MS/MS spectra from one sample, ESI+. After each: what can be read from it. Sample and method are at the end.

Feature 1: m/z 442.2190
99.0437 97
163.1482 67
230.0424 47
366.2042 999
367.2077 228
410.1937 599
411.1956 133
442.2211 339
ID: Assigned ions: 410.1937 C22H29NNaO5+, 230.0424 C10H9NNaO4+, 163.1482 C12H19+, 99.0437 C5H7O2+. C23H33NNaO6+; most likely C23H33NO6 as [M+Na]+. No structure assigned. RT = 502 s

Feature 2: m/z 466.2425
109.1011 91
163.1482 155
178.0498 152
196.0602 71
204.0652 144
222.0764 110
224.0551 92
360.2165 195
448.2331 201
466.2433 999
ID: Main product ions: 448.2331 C24H34NO7+, 360.2165 C21H30NO4+, 222.0764 C11H12NO4+, 204.0652 C11H10NO3+, 178.0498 C9H8NO3+, 163.1482 C12H19+. Ion formula probably C24H36NO8+. RT = 502 s

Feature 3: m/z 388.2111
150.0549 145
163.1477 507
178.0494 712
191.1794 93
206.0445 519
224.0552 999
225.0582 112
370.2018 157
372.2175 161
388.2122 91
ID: Fragments: 224.0552 C10H10NO5+, 206.0445 C10H8NO4+, 178.0494 C9H8NO3+. C22H30NO5+; most likely C22H29NO5 as [M+H]+. No structure assigned. RT = 508 s.
Structure candidates for C22H29NO5 [M+H]+, most likely first: CC1C=CC2(C)CCCCC2(C)C1C(=O)C1C(=O)N2CCC3C(=O)OC1C32O, p=0.49; something else, p=0.51

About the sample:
Organism: Dendrilla (sponge)
Sample metadata: setting: Solomon Islands; material: frozen sponge tissue; extract: dichloromethane-methanol (1:1); method: C18 reversed phase, positive ESI, Bruker ImpactII Qq-TOF
Study: Mass spec data for marine sponges of disparate phylogeny
